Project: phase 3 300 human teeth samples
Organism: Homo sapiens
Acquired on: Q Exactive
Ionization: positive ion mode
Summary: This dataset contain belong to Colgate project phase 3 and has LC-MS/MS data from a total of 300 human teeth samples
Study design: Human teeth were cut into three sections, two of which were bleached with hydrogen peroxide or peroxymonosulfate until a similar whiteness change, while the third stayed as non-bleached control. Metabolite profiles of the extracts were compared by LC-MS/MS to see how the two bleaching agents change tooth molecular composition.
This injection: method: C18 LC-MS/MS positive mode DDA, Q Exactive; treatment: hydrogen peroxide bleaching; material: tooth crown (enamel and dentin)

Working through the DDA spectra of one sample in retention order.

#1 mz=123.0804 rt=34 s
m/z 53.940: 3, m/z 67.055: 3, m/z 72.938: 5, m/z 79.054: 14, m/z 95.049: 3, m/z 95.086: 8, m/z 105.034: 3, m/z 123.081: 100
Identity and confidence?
Likely formula C8H10O ([M+H]+, ion C8H11O+).
Fragment ions: 67.055: C5H7+ (loss of C3H4O) | 79.054: C6H7+ (loss of C2H4O) | 95.049: C6H7O+ (loss of C2H4) | 95.086: C7H11+ (loss of CO) | 123.081: precursor

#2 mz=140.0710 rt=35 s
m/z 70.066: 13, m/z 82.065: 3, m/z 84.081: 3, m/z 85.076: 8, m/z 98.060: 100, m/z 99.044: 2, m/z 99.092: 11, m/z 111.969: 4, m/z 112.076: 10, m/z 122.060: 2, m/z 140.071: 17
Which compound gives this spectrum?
Ion formula C7H10NO2+; adduct and structure open.
Fragment ions: 70.066: C4H8N+ (loss of C3H2O2) | 98.060: C5H8NO+ (loss of C2H2O) | 112.076: C6H10NO+ (loss of CO) | 140.071: precursor
Possible structures for C7H9NO2 [M+H]+ (probability): 0.20 CC(=O)c1oc(C)nc1C | 0.80 something else

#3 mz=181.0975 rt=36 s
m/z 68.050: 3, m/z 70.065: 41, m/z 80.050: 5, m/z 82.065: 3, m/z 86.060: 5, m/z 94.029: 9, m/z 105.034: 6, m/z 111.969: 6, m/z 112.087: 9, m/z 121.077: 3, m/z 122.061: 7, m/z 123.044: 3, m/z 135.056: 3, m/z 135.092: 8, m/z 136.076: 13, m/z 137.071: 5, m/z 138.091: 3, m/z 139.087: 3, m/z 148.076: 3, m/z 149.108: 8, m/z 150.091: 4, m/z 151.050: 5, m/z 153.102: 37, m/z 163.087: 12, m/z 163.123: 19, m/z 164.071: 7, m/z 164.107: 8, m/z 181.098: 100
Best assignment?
Ion formula C9H13N2O2+; adduct and structure open.
Fragment ions: 68.050: C4H6N+ (loss of C5H7NO2) | 70.065: C4H8N+ (loss of C5H5NO2) | 80.050: C5H6N+ (loss of C4H7NO2) | 82.065: C5H8N+ (loss of C4H5NO2) | 86.060: C4H8NO+ (loss of C5H5NO) | 94.029: C5H4NO+ (loss of C4H9NO) | 105.034: C7H5O+ (loss of C2H8N2O) | 121.077: C7H9N2+ (loss of C2H4O2) | 122.061: C7H8NO+ (loss of C2H5NO) | 123.044: C7H7O2+ (loss of C2H6N2) | 135.056: C7H7N2O+ (loss of C2H6O) | 135.092: C8H11N2+ (loss of CH2O2) | 136.076: C8H10NO+ (loss of CH3NO) | 137.071: C7H9N2O+ (loss of C2H4O) | 138.091: C8H12NO+ (loss of HNCO) | 139.087: C7H11N2O+ (loss of C2H2O) | 151.050: C7H7N2O2+ (loss of C2H6) | 153.102: C8H13N2O+ (loss of CO) | 163.087: C9H11N2O+ (loss of H2O) | 164.071: C9H10NO2+ (loss of NH3) | 181.098: precursor

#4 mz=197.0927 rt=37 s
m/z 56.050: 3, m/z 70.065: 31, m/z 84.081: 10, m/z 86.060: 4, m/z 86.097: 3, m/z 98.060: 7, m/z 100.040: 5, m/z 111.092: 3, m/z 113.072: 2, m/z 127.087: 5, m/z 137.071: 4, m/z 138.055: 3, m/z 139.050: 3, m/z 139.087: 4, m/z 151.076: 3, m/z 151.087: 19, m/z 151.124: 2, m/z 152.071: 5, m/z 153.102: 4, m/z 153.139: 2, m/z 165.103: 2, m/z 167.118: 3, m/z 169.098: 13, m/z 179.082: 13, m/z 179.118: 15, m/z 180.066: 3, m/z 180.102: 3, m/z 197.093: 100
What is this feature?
Ion formula C9H13N2O3+; adduct and structure open.
Fragment ions: 56.050: C3H6N+ (loss of C6H7NO3) | 70.065: C4H8N+ (loss of C5H5NO3) | 84.081: C5H10N+ (loss of C4H3NO3) | 86.060: C4H8NO+ (loss of C5H5NO2) | 98.060: C5H8NO+ (loss of C4H5NO2) | 100.040: C4H6NO2+ (loss of C5H7NO) | 111.092: C6H11N2+ (loss of C3H2O3) | 113.072: C5H9N2O+ (loss of C4H4O2) | 127.087: C6H11N2O+ (loss of C3H2O2) | 137.071: C7H9N2O+ (loss of C2H4O2) | 138.055: C7H8NO2+ (loss of C2H5NO) | 139.050: C6H7N2O2+ (loss of C3H6O) | 139.087: C7H11N2O+ (loss of C2H2O2) | 151.087: C8H11N2O+ (loss of CH2O2) | 152.071: C8H10NO2+ (loss of CH3NO) | 153.102: C8H13N2O+ (loss of CO2) | 169.098: C8H13N2O2+ (loss of CO) | 179.082: C9H11N2O2+ (loss of H2O) | 180.066: C9H10NO3+ (loss of NH3) | 197.093: precursor

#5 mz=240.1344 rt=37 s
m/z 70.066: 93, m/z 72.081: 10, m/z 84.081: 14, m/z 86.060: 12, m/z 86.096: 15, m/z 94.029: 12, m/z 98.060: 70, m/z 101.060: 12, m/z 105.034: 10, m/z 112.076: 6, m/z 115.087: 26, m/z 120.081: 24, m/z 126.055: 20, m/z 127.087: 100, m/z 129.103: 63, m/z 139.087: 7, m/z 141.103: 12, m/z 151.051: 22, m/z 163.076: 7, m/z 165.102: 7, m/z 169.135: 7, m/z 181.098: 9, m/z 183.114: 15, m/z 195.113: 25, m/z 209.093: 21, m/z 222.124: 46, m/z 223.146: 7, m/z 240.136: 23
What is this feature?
Ion formula C11H18N3O3+; adduct and structure open. Class: Carboxylic acids and derivatives.
Fragment ions: 70.066: C4H8N+ (loss of C7H10N2O3) | 72.081: C4H10N+ (loss of C7H8N2O3) | 84.081: C5H10N+ (loss of C6H8N2O3) | 86.060: C4H8NO+ (loss of C7H10N2O2) | 86.096: C5H12N+ (loss of C6H6N2O3) | 94.029: C5H4NO+ (loss of C6H14N2O2) | 98.060: C5H8NO+ (loss of C6H10N2O2) | 101.060: C5H9O2+ (loss of C6H9N3O) | 105.034: C7H5O+ (loss of C4H13N3O2) | 112.076: C6H10NO+ (loss of C5H8N2O2) | 115.087: C5H11N2O+ (loss of C6H7NO2) | 120.081: C8H10N+ (loss of C3H8N2O3) | 126.055: C6H8NO2+ (loss of C5H10N2O) | 127.087: C6H11N2O+ (loss of C5H7NO2) | 129.103: C6H13N2O+ (loss of C5H5NO2) | 139.087: C7H11N2O+ (loss of C4H7NO2) | 141.103: C7H13N2O+ (loss of C4H5NO2) | 151.051: C7H7N2O2+ (loss of C4H11NO) | 163.076: C10H11O2+ (loss of CH7N3O) | 165.102: C9H13N2O+ (loss of C2H5NO2) | 169.135: C9H17N2O+ (loss of C2HNO2) | 181.098: C9H13N2O2+ (loss of C2H5NO) | 183.114: C9H15N2O2+ (loss of C2H3NO) | 195.113: C10H15N2O2+ (loss of CH3NO) | 209.093: C10H13N2O3+ (loss of CH5N) | 222.124: C11H16N3O2+ (loss of H2O) | 240.136: precursor

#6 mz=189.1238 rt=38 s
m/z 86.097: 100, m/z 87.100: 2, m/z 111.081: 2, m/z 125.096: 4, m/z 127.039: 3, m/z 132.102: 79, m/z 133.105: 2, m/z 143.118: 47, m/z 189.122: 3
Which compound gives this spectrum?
Likely formula C8H16N2O3 ([M+H]+, ion C8H17N2O3+). Class: Carboxylic acids and derivatives.
Fragment ions: 86.097: C5H12N+ (loss of C3H5NO3) | 132.102: C6H14NO2+ (loss of C2H3NO) | 143.118: C7H15N2O+ (loss of CH2O2) | 189.122: precursor
Possible structures for C8H16N2O3 [M+H]+ (probability): 0.15 Gly-Ile, CCC(C)C(NC(=O)CN)C(=O)O | 0.12 Gly-Leu, CC(C)CC(NC(=O)CN)C(=O)O | 0.73 something else

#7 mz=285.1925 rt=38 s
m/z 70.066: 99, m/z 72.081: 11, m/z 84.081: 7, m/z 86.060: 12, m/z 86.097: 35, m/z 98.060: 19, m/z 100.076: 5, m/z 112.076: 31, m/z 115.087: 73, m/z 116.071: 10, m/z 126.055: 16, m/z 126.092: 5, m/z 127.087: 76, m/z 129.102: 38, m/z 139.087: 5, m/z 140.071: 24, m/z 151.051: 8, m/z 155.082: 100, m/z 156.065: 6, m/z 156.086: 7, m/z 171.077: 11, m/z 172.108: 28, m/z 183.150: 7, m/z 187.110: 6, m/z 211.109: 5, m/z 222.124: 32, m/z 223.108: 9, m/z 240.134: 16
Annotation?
Likely formula C13H24N4O3 ([M+H]+, ion C13H25N4O3+).
Fragment ions: 70.066: C4H8N+ | 72.081: C4H10N+ | 84.081: C5H10N+ | 86.060: C4H8NO+ (loss of C9H17N3O2) | 86.097: C5H12N+ (loss of C8H13N3O3) | 98.060: C5H8NO+ (loss of C8H17N3O2) | 100.076: C5H10NO+ (loss of C8H15N3O2) | 112.076: C6H10NO+ (loss of C7H15N3O2) | 115.087: C5H11N2O+ (loss of C8H14N2O2) | 116.071: C5H10NO2+ (loss of C8H15N3O) | 126.055: C6H8NO2+ (loss of C7H17N3O) | 126.092: C7H12NO+ (loss of C6H13N3O2) | 127.087: C6H11N2O+ (loss of C7H14N2O2) | 129.102: C6H13N2O+ (loss of C7H12N2O2) | 139.087: C7H11N2O+ (loss of C6H14N2O2) | 140.071: C7H10NO2+ (loss of C6H15N3O) | 151.051: C7H7N2O2+ (loss of C6H18N2O) | 155.082: C7H11N2O2+ (loss of C6H14N2O) | 156.065: C7H10NO3+ (loss of C6H15N3) | 171.077: C7H11N2O3+ (loss of C6H14N2) | 172.108: C7H14N3O2+ (loss of C6H11NO) | 183.150: C10H19N2O+ (loss of C3H6N2O2) | 211.109: C10H15N2O3+ (loss of C3H10N2) | 222.124: C11H16N3O2+ (loss of C2H9NO) | 240.134: C11H18N3O3+ (loss of C2H7N)

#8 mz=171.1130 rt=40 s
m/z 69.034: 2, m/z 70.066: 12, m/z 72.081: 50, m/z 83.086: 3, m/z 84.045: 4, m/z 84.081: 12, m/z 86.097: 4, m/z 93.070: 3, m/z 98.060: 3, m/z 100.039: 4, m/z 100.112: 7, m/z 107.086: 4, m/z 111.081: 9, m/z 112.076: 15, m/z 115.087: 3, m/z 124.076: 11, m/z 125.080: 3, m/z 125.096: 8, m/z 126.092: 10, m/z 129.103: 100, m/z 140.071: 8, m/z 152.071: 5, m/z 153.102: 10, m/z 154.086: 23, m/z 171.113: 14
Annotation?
Ion formula C8H15N2O2+; adduct and structure open.
Fragment ions: 70.066: C4H8N+ (loss of C4H7NO2) | 72.081: C4H10N+ (loss of C4H5NO2) | 84.081: C5H10N+ (loss of C3H5NO2) | 100.039: C4H6NO2+ (loss of C4H9N) | 100.112: C6H14N+ (loss of C2HNO2) | 111.081: C7H11O+ (loss of CH4N2O) | 112.076: C6H10NO+ (loss of C2H5NO) | 124.076: C7H10NO+ (loss of CH5NO) | 126.092: C7H12NO+ (loss of CH3NO) | 129.103: C6H13N2O+ (loss of C2H2O) | 140.071: C7H10NO2+ (loss of CH5N) | 153.102: C8H13N2O+ (loss of H2O) | 154.086: C8H12NO2+ (loss of NH3) | 171.113: precursor

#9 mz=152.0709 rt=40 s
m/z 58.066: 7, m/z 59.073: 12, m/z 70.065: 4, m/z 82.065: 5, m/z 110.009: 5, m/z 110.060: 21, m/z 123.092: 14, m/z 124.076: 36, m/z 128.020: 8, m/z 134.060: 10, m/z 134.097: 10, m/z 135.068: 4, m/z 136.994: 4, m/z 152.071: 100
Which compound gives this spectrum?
Likely formula C8H9NO2 ([M+H]+, ion C8H10NO2+).
Fragment ions: 70.065: C4H8N+ (loss of C4H2O2) | 82.065: C5H8N+ (loss of C3H2O2) | 110.060: C6H8NO+ (loss of C2H2O) | 124.076: C7H10NO+ (loss of CO) | 134.060: C8H8NO+ (loss of H2O) | 135.068: C8H9NO+• | 152.071: precursor
Possible structures for C8H9NO2 [M+H]+ (probability): 0.06 4,7-dihydro-2H-isoindole-1,3-diol, Oc1[nH]c(O)c2c1CC=CC2 | 0.06 2,5,7,8-tetrahydropyrano[3,2-b]pyridin-6-one, O=C1CCC2=C(C=CCO2)N1 | 0.06 7-hydroxy-2,3-dihydro-1H-indolizin-5-one, O=c1cc(O)cc2n1CCC2 | 0.82 something else

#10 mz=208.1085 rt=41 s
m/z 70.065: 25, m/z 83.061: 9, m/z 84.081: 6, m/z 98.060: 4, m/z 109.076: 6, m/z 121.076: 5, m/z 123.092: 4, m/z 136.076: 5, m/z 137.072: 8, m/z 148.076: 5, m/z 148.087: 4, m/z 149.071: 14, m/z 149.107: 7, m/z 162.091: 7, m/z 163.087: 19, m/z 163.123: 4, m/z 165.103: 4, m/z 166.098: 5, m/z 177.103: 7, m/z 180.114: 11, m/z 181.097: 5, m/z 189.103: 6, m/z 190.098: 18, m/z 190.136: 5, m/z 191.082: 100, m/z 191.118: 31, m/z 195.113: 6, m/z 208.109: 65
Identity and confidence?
Ion formula C10H14N3O2+; adduct and structure open.
Fragment ions: 70.065: C4H8N+ (loss of C6H6N2O2) | 83.061: C4H7N2+ (loss of C6H7NO2) | 84.081: C5H10N+ (loss of C5H4N2O2) | 109.076: C6H9N2+ (loss of C4H5NO2) | 121.076: C7H9N2+ (loss of C3H5NO2) | 136.076: C8H10NO+ (loss of C2H4N2O) | 137.072: C7H9N2O+ (loss of C3H5NO) | 148.076: C9H10NO+ (loss of CH4N2O) | 148.087: C8H10N3+ (loss of C2H4O2) | 149.071: C8H9N2O+ (loss of C2H5NO) | 149.107: C9H13N2+ (loss of CHNO2) | 163.087: C9H11N2O+ (loss of CH3NO) | 165.103: C9H13N2O+ (loss of HNCO) | 166.098: C8H12N3O+ (loss of C2H2O) | 180.114: C9H14N3O+ (loss of CO) | 181.097: C9H13N2O2+ (loss of HCN) | 190.098: C10H12N3O+ (loss of H2O) | 191.082: C10H11N2O2+ (loss of NH3) | 208.109: precursor

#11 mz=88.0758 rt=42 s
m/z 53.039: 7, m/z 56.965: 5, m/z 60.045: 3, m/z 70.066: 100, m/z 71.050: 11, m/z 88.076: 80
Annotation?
Ion formula C4H10NO+; adduct and structure open. Possibly formed in the source.
Fragment ions: 53.039: C4H5+ (loss of H2O + NH3) | 70.066: C4H8N+ (loss of H2O) | 71.050: C4H7O+ (loss of NH3) | 88.076: precursor

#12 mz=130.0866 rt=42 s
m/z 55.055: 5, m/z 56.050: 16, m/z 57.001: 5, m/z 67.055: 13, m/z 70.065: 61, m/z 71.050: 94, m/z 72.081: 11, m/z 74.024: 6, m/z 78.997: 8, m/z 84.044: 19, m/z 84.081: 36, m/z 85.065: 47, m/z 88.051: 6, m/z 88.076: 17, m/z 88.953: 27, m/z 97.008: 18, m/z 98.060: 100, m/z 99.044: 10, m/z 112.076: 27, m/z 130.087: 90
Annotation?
Likely formula C6H11NO2 ([M+H]+, ion C6H12NO2+).
Fragment ions: 55.055: C4H7+ (loss of C2H5NO2) | 56.050: C3H6N+ (loss of C3H6O2) | 67.055: C5H7+ (loss of CH5NO2) | 70.065: C4H8N+ (loss of C2H4O2) | 71.050: C4H7O+ (loss of C2H5NO) | 72.081: C4H10N+ (loss of C2H2O2) | 74.024: C2H4NO2+ (loss of C4H8) | 84.044: C4H6NO+ (loss of C2H6O) | 84.081: C5H10N+ (loss of CH2O2) | 85.065: C5H9O+ (loss of CH3NO) | 88.076: C4H10NO+ (loss of C2H2O) | 98.060: C5H8NO+ (loss of CH4O) | 99.044: C5H7O2+ (loss of CH5N) | 112.076: C6H10NO+ (loss of H2O) | 130.087: precursor
